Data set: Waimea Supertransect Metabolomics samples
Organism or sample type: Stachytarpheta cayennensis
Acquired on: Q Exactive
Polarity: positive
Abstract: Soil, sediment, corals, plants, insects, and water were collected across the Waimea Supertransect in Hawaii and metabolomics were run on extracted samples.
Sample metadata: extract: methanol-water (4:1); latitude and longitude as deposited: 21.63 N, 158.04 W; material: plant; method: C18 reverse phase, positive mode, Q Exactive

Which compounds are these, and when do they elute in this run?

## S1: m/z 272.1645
TALL, over 50%	230.154 [C15H20NO+ loss of C2H2O]
MEDIUM, 10 to 50%	187.112 [C13H15O+ loss of C4H7NO] / 201.127 [C14H17O+ loss of C3H5NO] / 212.143 [C15H18N+ loss of C2H4O2] / 213.127 [C15H17O+ loss of C2H5NO] / 215.130 [C14H17NO+•] / 257.141 [C16H19NO2+•] / 272.164 [C17H22NO2+ precursor]
SHORT, up to 10%	197.119 / 198.104
Annotation: Ion formula C17H22NO2+; adduct and structure open. tR 6.0 min.

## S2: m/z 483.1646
TALL, over 50%	131.049 [C9H7O+]
MEDIUM, 10 to 50%	103.055 [C8H7+] / 161.060 [C10H9O2+] / 163.075 [C10H11O2+] / 185.057 [C10H10NaO2+]
SHORT, up to 10%	105.070 [C8H9+] / 133.065 [C9H9O+] / 147.044 [C9H7O2+] / 179.070 [C10H11O3+] / 291.101 [C19H15O3+]
Annotation: C24H28NaO9+; most likely C24H28O9 as [M+Na]+. No structure assigned. Class: Phenols. tR 4.6 min.
Candidates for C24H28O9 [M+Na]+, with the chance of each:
  COc1cc(C(O)C(COC(C)=O)Oc2ccc(C=CCOC(C)=O)cc2OC)ccc1O: 50%
  COc1cc(C(O)C(COC(C)=O)Oc2ccc(C=CCOC(C)=O)cc2)cc(OC)c1O: 4%
  something else: 46%

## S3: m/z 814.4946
TALL, over 50%	85.029 [C4H5O2+] / 177.164 [C13H21+] / 437.340
MEDIUM, 10 to 50%	97.029 [C5H5O2+] / 121.101 [C9H13+] / 127.039 [C6H7O3+] / 145.049 [C6H9O4+] / 203.179 [C15H23+] / 409.345 / 455.349
Annotation: C42H72NO14+; most likely C42H68O14 as [M+NH4]+. No structure assigned. Class: Prenol lipids. tR 4.6 min.
Candidates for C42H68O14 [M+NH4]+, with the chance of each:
  CC1(C)CCC2(C(=O)OC3OC(CO)C(OC4OC(CO)C(O)C(O)C4O)C(O)C3O)C(O)CC3(C)C(=CCC4C5(C)CCC(O)C(C)(C)C5CCC43C)C2C1: 6%
  CC1(C)CCC2(C(=O)O)CCC3(C)C(=CCC4C5(C)CCC(OC6OC(CO)C(O)C(O)C6OC6OC(CO)C(O)C(O)C6O)C(C)(CO)C5CCC43C)C2C1: 5%
  something else: 89%

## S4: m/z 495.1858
TALL, over 50%	215.143 [C15H19O+]
MEDIUM, 10 to 50%	145.101 [C11H13+] / 157.101 [C12H13+] / 173.096 [C12H13O+] / 173.132 [C13H17+] / 187.112 [C13H15O+] / 187.148 [C14H19+] / 201.127 [C14H17O+] / 213.128 [C15H17O+] / 231.138 [C15H19O2+]
Annotation: Formula C24H30O11 ([M+H]+), rings plus double bonds: 10. No structure assigned. tR 3.6 min.

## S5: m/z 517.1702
TALL, over 50%	137.060 [C8H9O2+]
MEDIUM, 10 to 50%	97.029 [C5H5O2+] / 161.060 [C10H9O2+] / 217.086 [C13H13O3+] / 261.091 [C18H13O2+] / 289.086 [C19H13O3+] / 307.096 [C19H15O4+] / 321.112 [C20H17O4+] / 327.122 [C19H19O5+] / 339.123 [C20H19O5+]
Annotation: Ion formula C26H29O11+; adduct and structure open. tR 3.9 min.

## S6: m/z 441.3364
TALL, over 50%	113.060 [C6H9O2+] / 441.336 [C29H45O3+ precursor]
MEDIUM, 10 to 50%	83.086 [C6H11+] / 95.049 [C6H7O+] / 107.086 [C8H11+] / 121.102 [C9H13+]
SHORT, up to 10%	85.065 [C5H9O+] / 95.086 [C7H11+] / 285.185 [C19H25O2+] / 339.231
Annotation: Ion formula C29H45O3+; adduct and structure open. Class: Steroids and steroid derivatives. tR 7.2 min.

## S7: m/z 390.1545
TALL, over 50%	313.107 [C18H17O5+ loss of C2H7NO2]
MEDIUM, 10 to 50%	107.049 [C7H7O+] / 135.044 [C8H7O2+] / 167.070 [C9H11O3+] / 229.086 [C14H13O3+] / 253.086 [C16H13O3+] / 281.080 [C17H13O4+] / 303.086 [C16H15O6+ loss of C4H9NO] / 331.081 [C17H15O7+ loss of C3H9N] / 341.102 [C19H17O6+ loss of CH7NO]
Annotation: Ion formula C20H24NO7+; adduct and structure open. tR 4.9 min.

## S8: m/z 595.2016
TALL, over 50%	167.070 [C9H11O3+] / 181.049 [C9H9O4+] / 387.144 [C21H23O7+]
MEDIUM, 10 to 50%	107.049 [C7H7O+] / 201.054 [C12H9O3+] / 221.081 [C12H13O4+] / 233.081 [C13H13O4+] / 403.138 [C21H23O8+] / 415.138 [C22H23O8+] / 417.154
Annotation: Ion formula C28H35O14+; adduct and structure open. Class: Lignan glycosides. tR 3.1 min.

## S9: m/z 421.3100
TALL, over 50%	203.143 [C14H19O+] / 403.300 [C29H39O+ loss of H2O] / 421.309 [C29H41O2+ precursor]
MEDIUM, 10 to 50%	95.086 [C7H11+] / 107.086 [C8H11+] / 119.086 [C9H11+] / 133.101 [C10H13+] / 145.102 [C11H13+] / 159.117 [C12H15+] / 187.148 [C14H19+]
Annotation: Ion formula C29H41O2+; adduct and structure open. tR 5.5 min.

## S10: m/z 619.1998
TALL, over 50%	195.065 [C10H11O4+] / 619.199 [C28H36NaO14+ precursor]
MEDIUM, 10 to 50%	167.070 [C9H11O3+] / 203.052 [C6H12NaO6+] / 409.125 [C21H22NaO7+] / 439.136 [C22H24NaO8+]
SHORT, up to 10%	133.065 [C9H9O+] / 173.060 [C11H9O2+] / 177.054 [C10H9O3+] / 181.049 [C9H9O4+]
Annotation: C28H36NaO14+; most likely C28H36O14 as [M+Na]+. No structure assigned. tR 3.4 min.
Candidates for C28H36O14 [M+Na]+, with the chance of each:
  COc1cc(C2OCC3(OC4OC(CO)C(O)C(O)C4O)C(c4cc(OC)c(O)c(OC)c4)OCC23)cc(OC)c1O: 18%
  something else: 82%

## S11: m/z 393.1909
TALL, over 50%	173.096 [C12H13O+] / 249.148 [C15H21O3+]
MEDIUM, 10 to 50%	97.029 [C5H5O2+] / 145.101 [C11H13+] / 197.132 [C15H17+] / 199.148 [C15H19+] / 203.143 [C14H19O+] / 215.143 [C15H19O+] / 233.154 [C15H21O2+] / 393.190 [C21H29O7+ precursor]
Annotation: Ion formula C21H29O7+; adduct and structure open. tR 3.5 min.

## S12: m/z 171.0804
TALL, over 50%	88.953 / 128.062 [C10H8+•] / 143.086 [C11H11+ loss of CO] / 171.080 [C12H11O+ precursor]
MEDIUM, 10 to 50%	100.112
SHORT, up to 10%	89.072 / 106.963 / 115.054 [C9H7+ loss of C3H4O] / 145.064 [C10H9O+ loss of C2H2] / 161.096
Annotation: Ion formula C12H11O+; adduct and structure open. tR 6.0 min.

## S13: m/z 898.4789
TALL, over 50%	191.179 [C14H23+]
MEDIUM, 10 to 50%	85.029 [C4H5O2+] / 95.086 [C7H11+] / 149.133 [C11H17+] / 189.163 [C14H21+] / 203.180 [C15H23+] / 205.195 [C15H25+] / 247.170 [C16H23O2+] / 393.353 [C29H45+] / 439.357 [C30H47O2+]
Annotation: C45H72NO17+; most likely C45H68O17 as [M+NH4]+. No structure assigned. Class: Prenol lipids. tR 4.6 min.

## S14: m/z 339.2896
TALL, over 50%	339.290 [C21H39O3+ precursor]
MEDIUM, 10 to 50%	79.055 [C6H7+] / 81.071 [C6H9+] / 83.086 [C6H11+] / 93.071 [C7H9+] / 95.086 [C7H11+] / 97.102 [C7H13+] / 109.102 [C8H13+] / 121.102 [C9H13+] / 135.117 [C10H15+]
Annotation: C21H39O3+; most likely C21H40O4 as [M+H-H2O]+. No structure assigned. Class: Glycerolipids. tR 8.5 min.

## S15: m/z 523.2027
TALL, over 50%	211.097 [C11H15O4+]
MEDIUM, 10 to 50%	105.070 [C8H9+] / 125.060 [C7H9O2+] / 165.091 [C10H13O2+] / 193.086 [C11H13O3+]
SHORT, up to 10%	107.050 [C7H7O+] / 133.065 [C9H9O+] / 151.075 [C9H11O2+] / 179.070 [C10H11O3+] / 195.066
Annotation: Ion formula C22H35O14+; adduct and structure open. tR 3.2 min.

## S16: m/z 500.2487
TALL, over 50%	159.117 [C12H15+] / 201.164 [C15H21+] / 217.159 [C15H21O+]
MEDIUM, 10 to 50%	119.086 [C9H11+] / 145.101 [C11H13+] / 161.096 [C11H13O+] / 173.132 [C13H17+] / 175.148 [C13H19+] / 199.148 [C15H19+] / 203.179 [C15H23+]
Annotation: C24H38NO10+; most likely C24H34O10 as [M+NH4]+. No structure assigned. Class: Prenol lipids. tR 4.4 min.

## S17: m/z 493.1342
TALL, over 50%	195.065 [C10H11O4+]
MEDIUM, 10 to 50%	133.065 [C9H9O+] / 177.055 [C10H9O3+] / 433.183
SHORT, up to 10%	105.070 / 151.039 / 213.127 / 249.148 [C15H21O3+]
Annotation: Ion formula C23H25O12+; adduct and structure open. tR 3.5 min.

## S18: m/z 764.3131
TALL, over 50%	137.060 [C8H9O2+] / 151.039 [C8H7O3+] / 163.075 [C10H11O2+] / 191.070 [C11H11O3+]
MEDIUM, 10 to 50%	131.049 [C9H7O+] / 151.075 [C9H11O2+] / 179.070 [C10H11O3+] / 181.050 [C9H9O4+] / 205.086 [C12H13O3+] / 517.184
Annotation: C37H50NO16+; most likely C37H46O16 as [M+NH4]+. No structure assigned. Class: Lignan glycosides. tR 3.8 min.

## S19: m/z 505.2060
TALL, over 50%	505.204 [C24H34NaO10+ precursor]
MEDIUM, 10 to 50%	419.204 [C21H32NaO7+ loss of C3H2O3] / 461.214 [C23H34NaO8+ loss of CO2]
SHORT, up to 10%	85.029 [C4H5O2+] / 105.019 [C3H5O4+] / 177.164 [C13H21+] / 178.168 / 203.180 [C15H23+] / 204.183 / 257.151 [C15H22NaO2+]
Annotation: C24H34NaO10+; most likely C24H34O10 as [M+Na]+. No structure assigned. tR 4.3 min.

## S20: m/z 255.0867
TALL, over 50%	91.055 [C7H7+] / 119.049 [C8H7O+] / 123.081 [C8H11O+] / 147.044 [C9H7O2+] / 151.075 [C9H11O2+] / 179.070 [C10H11O3+ loss of C2H4O3] / 191.034 [C10H7O4+ loss of C2H8O2] / 197.081 [C10H13O4+ loss of C2H2O2] / 241.071 [C11H13O6+ loss of CH2]
MEDIUM, 10 to 50%	163.039 [C9H7O3+ loss of C3H8O3]
Annotation: C12H15O6+; most likely C12H14O6 as [M+H]+. No structure assigned. tR 3.2 min.

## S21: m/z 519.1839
TALL, over 50%	519.184 [C24H32NaO11+ precursor]
MEDIUM, 10 to 50%	109.102 [C8H13+] / 135.117 [C10H15+] / 175.148 [C13H19+] / 193.159 [C13H21O+] / 195.065 [C10H11O4+] / 211.169 [C13H23O2+] / 271.130 [C15H20NaO3+] / 433.183 [C21H30NaO8+ loss of C3H2O3] / 475.194 [C23H32NaO9+ loss of CO2]
Annotation: C24H32NaO11+; most likely C24H32O11 as [M+Na]+. No structure assigned. tR 3.4 min.

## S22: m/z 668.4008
TALL, over 50%	173.133 [C13H17+]
MEDIUM, 10 to 50%	95.086 [C7H11+] / 199.148 [C15H19+] / 203.143 [C14H19O+] / 421.310 / 437.308 / 455.316 [C29H43O4+] / 501.321 [C30H45O6+]
SHORT, up to 10%	189.127 [C13H17O+] / 409.310 [C28H41O2+]
Annotation: C35H58NO11+; most likely C35H54O11 as [M+NH4]+. No structure assigned. tR 4.3 min.

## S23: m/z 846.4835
TALL, over 50%	187.148 [C14H19+] / 203.143 [C14H19O+]
MEDIUM, 10 to 50%	85.029 [C4H5O2+] / 95.086 [C7H11+] / 119.086 [C9H11+] / 145.101 [C11H13+] / 173.132 [C13H17+] / 201.164 [C15H21+] / 205.159 [C14H21O+] / 423.327 [C29H43O2+]
Annotation: C42H72NO16+; most likely C42H68O16 as [M+NH4]+. No structure assigned. tR 4.1 min.

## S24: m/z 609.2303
TALL, over 50%	609.231 [C31H38NaO11+ precursor]
MEDIUM, 10 to 50%	217.047 [C10H10NaO4+] / 361.089 [C16H18NaO8+]
SHORT, up to 10%	172.050 [C9H9NaO2+•] / 173.057 [C9H10NaO2+] / 195.065 [C10H11O4+] / 259.058 [C12H12NaO5+] / 345.095 [C16H18NaO7+] / 363.104 / 579.220 [C30H36NaO10+ loss of CH2O]
Annotation: C31H38NaO11+; most likely C31H38O11 as [M+Na]+. No structure assigned. tR 3.6 min.

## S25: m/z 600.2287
TALL, over 50%	195.065 [C10H11O4+] / 209.081 [C11H13O4+] / 211.060 [C10H11O5+]
MEDIUM, 10 to 50%	177.055 [C10H9O3+]
SHORT, up to 10%	133.065 / 140.068 / 163.039 [C9H7O3+] / 193.050 [C10H9O4+] / 249.112 / 337.091
Annotation: C27H38NO14+; most likely C27H34O14 as [M+NH4]+. No structure assigned. tR 3.5 min.

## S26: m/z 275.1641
TALL, over 50%	215.143 [C15H19O+ loss of C2H4O2]
MEDIUM, 10 to 50%	145.101 [C11H13+] / 173.096 [C12H13O+] / 186.104 [C13H14O+•] / 187.112 [C13H15O+ loss of C4H8O2] / 187.148 / 200.120 [C14H16O+•]
SHORT, up to 10%	159.117 [C12H15+] / 172.088 / 233.154 [C15H21O2+ loss of C2H2O]
Annotation: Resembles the [M+H-H2O]+ spectrum of 3-(2,2-dimethyl(2H-3,4,5,6-tetrahydropyran-4-yl))-3-(4-methylphenyl)propanoic acid (Cc1ccc(C(CC(=O)O)C2CCOC(C)(C)C2)cc1, m/z 259.1693); the precursor differs by +O. Ion formula C17H23O3+. The formula is firmer than the structure. tR 5.7 min.

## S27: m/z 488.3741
TALL, over 50%	407.331 [C29H43O+ loss of CH7NO3] / 425.341 [C29H45O2+ loss of CH5NO2]
MEDIUM, 10 to 50%	147.117 [C11H15+] / 159.117 [C12H15+] / 161.133 [C12H17+] / 173.132 [C13H17+] / 187.149 [C14H19+] / 311.237 [C22H31O+] / 357.242 [C23H33O3+] / 453.335
Annotation: C30H50NO4+; most likely C30H46O4 as [M+NH4]+. No structure assigned. tR 6.2 min.

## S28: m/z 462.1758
TALL, over 50%	207.065 [C11H11O4+]
MEDIUM, 10 to 50%	175.039 [C10H7O3+] / 193.050 [C10H9O4+]
SHORT, up to 10%	147.044 [C9H7O2+] / 165.055 / 363.086
Annotation: Ion formula probably C23H28NO9+. tR 5.1 min.
